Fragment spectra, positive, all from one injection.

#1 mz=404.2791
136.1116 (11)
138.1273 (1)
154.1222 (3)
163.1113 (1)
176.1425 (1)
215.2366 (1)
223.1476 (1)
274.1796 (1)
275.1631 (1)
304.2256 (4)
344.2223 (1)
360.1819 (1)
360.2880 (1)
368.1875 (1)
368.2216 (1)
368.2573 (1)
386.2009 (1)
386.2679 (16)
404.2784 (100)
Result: The ion is C24H38NO4+. (p = 0.99). RT = 6.7 min.
Assigned peaks: m/z 404.2784 C24H38NO4+ precursor; m/z 386.2679 C24H36NO3+; m/z 368.2573 C24H34NO2+; m/z 360.2880 C23H38NO2+; m/z 304.2256 C19H30NO2+; m/z 275.1631 C17H23O3+; m/z 274.1796 C17H24NO2+; m/z 176.1425 C12H18N+; m/z 154.1222 C9H16NO+; m/z 138.1273 C9H16N+; m/z 136.1116 C9H14N+

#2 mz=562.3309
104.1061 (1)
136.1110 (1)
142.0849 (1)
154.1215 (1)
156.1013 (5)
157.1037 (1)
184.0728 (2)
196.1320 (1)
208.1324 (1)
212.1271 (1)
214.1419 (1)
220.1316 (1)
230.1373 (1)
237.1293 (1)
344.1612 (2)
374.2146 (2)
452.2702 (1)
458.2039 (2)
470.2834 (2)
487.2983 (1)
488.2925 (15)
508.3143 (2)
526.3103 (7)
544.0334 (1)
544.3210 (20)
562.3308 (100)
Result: No confident match or formula. RT = 6.7 min

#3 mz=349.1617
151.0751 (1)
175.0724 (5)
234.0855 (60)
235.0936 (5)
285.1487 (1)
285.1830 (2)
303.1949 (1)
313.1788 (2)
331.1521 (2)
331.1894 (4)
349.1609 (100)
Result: The ion is C17H26NaO6+. Another ion of the same compound would help confirm this. (p = 0.94). RT = 6.8 min.
Assigned peaks: m/z 349.1609 C17H26NaO6+ precursor; m/z 235.0936 C11H16NaO4+; m/z 234.0855 C11H15NaO4+•; m/z 175.0724 C9H12NaO2+

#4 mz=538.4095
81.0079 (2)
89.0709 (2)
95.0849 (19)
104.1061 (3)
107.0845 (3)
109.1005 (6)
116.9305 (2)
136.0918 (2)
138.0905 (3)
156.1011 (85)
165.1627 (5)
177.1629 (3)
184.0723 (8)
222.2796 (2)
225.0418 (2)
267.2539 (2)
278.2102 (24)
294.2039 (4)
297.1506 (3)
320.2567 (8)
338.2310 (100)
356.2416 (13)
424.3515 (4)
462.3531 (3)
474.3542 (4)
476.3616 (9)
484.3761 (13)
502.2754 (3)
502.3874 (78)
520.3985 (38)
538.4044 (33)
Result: Ion C31H56NO6+, likely [M+H]+ of C31H55NO6; structure open. (p = 0.79). RT = 6.9 min.
Assigned peaks: m/z 538.4044 C31H56NO6+ precursor; m/z 520.3985 C31H54NO5+; m/z 502.3874 C31H52NO4+; m/z 484.3761 C31H50NO3+; m/z 356.2416 C19H34NO5+; m/z 338.2310 C19H32NO4+; m/z 320.2567 C20H34NO2+; m/z 278.2102 C17H28NO2+; m/z 165.1627 C12H21+; m/z 156.1011 C8H14NO2+; m/z 109.1005 C8H13+; m/z 95.0849 C7H11+

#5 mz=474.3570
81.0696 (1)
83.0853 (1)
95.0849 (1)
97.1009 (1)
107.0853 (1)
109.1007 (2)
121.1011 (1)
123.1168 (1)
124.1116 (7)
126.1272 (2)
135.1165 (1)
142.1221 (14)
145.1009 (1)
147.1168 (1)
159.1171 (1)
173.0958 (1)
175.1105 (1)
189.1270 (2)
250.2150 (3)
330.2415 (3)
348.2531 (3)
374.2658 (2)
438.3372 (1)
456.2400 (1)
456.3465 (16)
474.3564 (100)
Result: The ion is C29H48NO4+. (p = 1.00). RT = 6.9 min.
Assigned peaks: m/z 474.3564 C29H48NO4+ precursor; m/z 456.3465 C29H46NO3+; m/z 330.2415 C21H32NO2+; m/z 250.2150 C16H28NO+; m/z 189.1270 C13H17O+; m/z 159.1171 C12H15+; m/z 147.1168 C11H15+; m/z 142.1221 C8H16NO+; m/z 126.1272 C8H16N+; m/z 124.1116 C8H14N+; m/z 123.1168 C9H15+; m/z 121.1011 C9H13+; m/z 109.1007 C8H13+; m/z 107.0853 C8H11+; m/z 97.1009 C7H13+; m/z 95.0849 C7H11+; m/z 83.0853 C6H11+; m/z 81.0696 C6H9+

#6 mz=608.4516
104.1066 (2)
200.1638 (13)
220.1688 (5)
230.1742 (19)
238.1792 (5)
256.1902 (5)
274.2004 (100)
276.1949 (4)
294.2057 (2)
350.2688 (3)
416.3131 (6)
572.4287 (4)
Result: The ion is C35H62NO7+. (p = 0.95). RT = 6.9 min.
Assigned peaks: m/z 416.3131 C26H42NO3+; m/z 274.2004 C14H28NO4+; m/z 256.1902 C14H26NO3+; m/z 238.1792 C14H24NO2+; m/z 230.1742 C12H24NO3+; m/z 220.1688 C14H22NO+; m/z 200.1638 C11H22NO2+

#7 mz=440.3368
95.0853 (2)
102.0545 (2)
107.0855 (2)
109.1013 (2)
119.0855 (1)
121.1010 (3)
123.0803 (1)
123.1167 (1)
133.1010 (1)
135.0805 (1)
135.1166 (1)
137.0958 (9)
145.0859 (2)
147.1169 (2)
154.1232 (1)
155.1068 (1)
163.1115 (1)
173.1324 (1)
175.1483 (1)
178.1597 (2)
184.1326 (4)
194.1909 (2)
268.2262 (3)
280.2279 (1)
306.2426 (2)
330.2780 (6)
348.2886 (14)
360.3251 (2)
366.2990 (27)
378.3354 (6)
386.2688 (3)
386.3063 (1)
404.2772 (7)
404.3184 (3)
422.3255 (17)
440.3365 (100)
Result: The ion is C25H46NO5+. (p = 0.97). RT = 7.0 min.
Assigned peaks: m/z 440.3365 C25H46NO5+ precursor; m/z 422.3255 C25H44NO4+; m/z 378.3354 C24H44NO2+; m/z 366.2990 C22H40NO3+; m/z 360.3251 C24H42NO+; m/z 348.2886 C22H38NO2+; m/z 330.2780 C22H36NO+; m/z 268.2262 C16H30NO2+; m/z 184.1326 C10H18NO2+; m/z 175.1483 C13H19+; m/z 173.1324 C13H17+; m/z 163.1115 C11H15O+; m/z 155.1068 C9H15O2+; m/z 147.1169 C11H15+; m/z 145.0859 C7H13O3+; m/z 137.0958 C9H13O+; m/z 135.1166 C10H15+; m/z 133.1010 C10H13+; m/z 123.1167 C9H15+; m/z 123.0803 C8H11O+; m/z 121.1010 C9H13+; m/z 119.0855 C9H11+; m/z 109.1013 C8H13+; m/z 107.0855 C8H11+; m/z 102.0545 C4H8NO2+; m/z 95.0853 C7H11+

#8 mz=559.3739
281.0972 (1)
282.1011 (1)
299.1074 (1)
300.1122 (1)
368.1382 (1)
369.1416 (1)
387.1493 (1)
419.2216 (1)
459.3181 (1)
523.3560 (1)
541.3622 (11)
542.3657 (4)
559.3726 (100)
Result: Unknown. RT = 7.1 min

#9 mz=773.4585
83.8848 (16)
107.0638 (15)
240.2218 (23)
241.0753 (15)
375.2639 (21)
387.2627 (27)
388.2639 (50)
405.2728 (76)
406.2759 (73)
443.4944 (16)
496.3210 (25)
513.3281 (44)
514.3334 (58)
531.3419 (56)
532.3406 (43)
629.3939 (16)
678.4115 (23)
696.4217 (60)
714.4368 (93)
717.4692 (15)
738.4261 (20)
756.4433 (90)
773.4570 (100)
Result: Unassigned. RT = 7.5 min

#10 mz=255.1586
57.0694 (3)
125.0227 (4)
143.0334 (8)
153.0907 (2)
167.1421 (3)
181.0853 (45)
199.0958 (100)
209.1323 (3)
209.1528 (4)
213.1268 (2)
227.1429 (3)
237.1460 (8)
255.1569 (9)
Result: Ion C14H23O4+, likely [M+H]+ of C14H22O4; structure open. (p = 0.96). RT = 7.8 min.
Assigned peaks: m/z 255.1569 C14H23O4+ precursor; m/z 209.1528 C13H21O2+; m/z 199.0958 C10H15O4+; m/z 181.0853 C10H13O3+; m/z 143.0334 C6H7O4+
Possible structures for C14H22O4 [M+H]+ (probability): 0.06 dibutyl hex-3-ynedioate, CCCCOC(=O)CC#CCC(=O)OCCCC; 0.05 dibutyl 2,3-dimethylidenebutanedioate, C=C(C(=C)C(=O)OCCCC)C(=O)OCCCC; 0.89 other

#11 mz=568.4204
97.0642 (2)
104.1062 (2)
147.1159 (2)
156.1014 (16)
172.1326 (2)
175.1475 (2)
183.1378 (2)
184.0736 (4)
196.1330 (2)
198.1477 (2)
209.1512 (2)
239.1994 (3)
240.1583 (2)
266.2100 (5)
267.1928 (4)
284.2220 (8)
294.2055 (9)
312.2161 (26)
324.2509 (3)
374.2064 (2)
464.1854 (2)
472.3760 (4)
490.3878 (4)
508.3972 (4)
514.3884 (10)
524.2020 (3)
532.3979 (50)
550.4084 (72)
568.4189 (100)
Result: Tentative composition C32H58NO7+. (p = 0.75). RT = 8.0 min.
Assigned peaks: m/z 568.4189 C32H58NO7+ precursor; m/z 550.4084 C32H56NO6+; m/z 532.3979 C32H54NO5+; m/z 508.3972 C30H54NO5+; m/z 490.3878 C30H52NO4+; m/z 472.3760 C30H50NO3+; m/z 312.2161 C17H30NO4+; m/z 294.2055 C17H28NO3+; m/z 266.2100 C16H28NO2+; m/z 156.1014 C8H14NO2+

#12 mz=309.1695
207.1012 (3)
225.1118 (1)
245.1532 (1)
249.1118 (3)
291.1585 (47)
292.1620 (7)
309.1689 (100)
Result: Ion C17H25O5+, likely [M+H]+ of C17H24O5; structure open. (p = 0.96). RT = 8.0 min.
Assigned peaks: m/z 309.1689 C17H25O5+ precursor; m/z 291.1585 C17H23O4+; m/z 249.1118 C14H17O4+; m/z 207.1012 C12H15O3+
Possible structures for C17H24O5 [M+H]+ (probability): 0.10 Cc1c(O)c(C(=O)CC(C)C)c(O)c(C(=O)CC(C)C)c1O; 0.04 1-(2,4,6-trihydroxy-3-methyl-5-pentanoylphenyl)pentan-1-one, CCCCC(=O)c1c(O)c(C)c(O)c(C(=O)CCCC)c1O; 0.86 other

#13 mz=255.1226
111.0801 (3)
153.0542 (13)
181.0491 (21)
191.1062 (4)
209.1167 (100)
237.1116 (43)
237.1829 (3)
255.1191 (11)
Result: The ion is C13H19O5+. (p = 1.00). RT = 8.1 min.
Assigned peaks: m/z 255.1191 C13H19O5+ precursor; m/z 237.1116 C13H17O4+; m/z 209.1167 C12H17O3+; m/z 191.1062 C12H15O2+; m/z 181.0491 C9H9O4+; m/z 153.0542 C8H9O3+

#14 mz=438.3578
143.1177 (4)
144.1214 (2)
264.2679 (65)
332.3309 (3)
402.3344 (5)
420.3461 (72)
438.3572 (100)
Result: The ion is C26H48NO4+. (p = 1.00). RT = 8.1 min.
Assigned peaks: m/z 438.3572 C26H48NO4+ precursor; m/z 420.3461 C26H46NO3+; m/z 402.3344 C26H44NO2+; m/z 264.2679 C18H34N+

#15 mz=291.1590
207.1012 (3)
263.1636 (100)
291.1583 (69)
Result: The ion is C17H23O4+. (p = 0.99). RT = 8.2 min.
Assigned peaks: m/z 291.1583 C17H23O4+ precursor; m/z 263.1636 C16H23O3+

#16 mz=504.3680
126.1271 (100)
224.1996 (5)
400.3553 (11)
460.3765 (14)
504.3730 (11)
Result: Tentative composition C30H50NO5+. (p = 0.80). RT = 8.2 min.
Assigned peaks: m/z 460.3765 C29H50NO3+; m/z 400.3553 C27H46NO+; m/z 224.1996 C14H26NO+; m/z 126.1271 C8H16N+

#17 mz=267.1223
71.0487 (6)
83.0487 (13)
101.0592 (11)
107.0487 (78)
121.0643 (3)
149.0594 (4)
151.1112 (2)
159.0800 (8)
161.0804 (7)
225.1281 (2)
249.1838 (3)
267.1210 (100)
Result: The ion is C14H19O5+. (p = 0.99). RT = 8.2 min.
Assigned peaks: m/z 267.1210 C14H19O5+ precursor; m/z 161.0804 C7H13O4+; m/z 159.0800 C11H11O+; m/z 149.0594 C9H9O2+; m/z 107.0487 C7H7O+; m/z 101.0592 C5H9O2+; m/z 83.0487 C5H7O+; m/z 71.0487 C4H7O+

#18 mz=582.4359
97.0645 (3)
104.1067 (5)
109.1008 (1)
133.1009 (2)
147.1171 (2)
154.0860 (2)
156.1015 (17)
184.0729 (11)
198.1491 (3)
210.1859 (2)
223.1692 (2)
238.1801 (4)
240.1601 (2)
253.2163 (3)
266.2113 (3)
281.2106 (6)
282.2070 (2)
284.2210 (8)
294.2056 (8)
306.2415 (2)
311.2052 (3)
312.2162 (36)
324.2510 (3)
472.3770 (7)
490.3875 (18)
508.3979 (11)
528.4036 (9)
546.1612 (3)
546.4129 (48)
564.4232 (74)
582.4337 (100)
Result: Tentative composition C33H60NO7+. (p = 0.86). RT = 8.3 min.
Assigned peaks: m/z 582.4337 C33H60NO7+ precursor; m/z 564.4232 C33H58NO6+; m/z 546.4129 C33H56NO5+; m/z 528.4036 C33H54NO4+; m/z 508.3979 C30H54NO5+; m/z 490.3875 C30H52NO4+; m/z 472.3770 C30H50NO3+; m/z 324.2510 C19H34NO3+; m/z 312.2162 C17H30NO4+; m/z 294.2056 C17H28NO3+; m/z 284.2210 C16H30NO3+; m/z 281.2106 C17H29O3+; m/z 266.2113 C16H28NO2+; m/z 184.0729 C9H12O4+•; m/z 156.1015 C8H14NO2+; m/z 104.1067 C5H14NO+

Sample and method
Source given for the study: environmental samples
Instrument: LTQ Orbitrap Elite
Extract: PPL solid-phase extraction
Material: seawater or river water
Latitude and longitude as deposited: 32.87 N, 117.26 W
Method: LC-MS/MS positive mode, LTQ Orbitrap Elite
Setting: surf zone
Title: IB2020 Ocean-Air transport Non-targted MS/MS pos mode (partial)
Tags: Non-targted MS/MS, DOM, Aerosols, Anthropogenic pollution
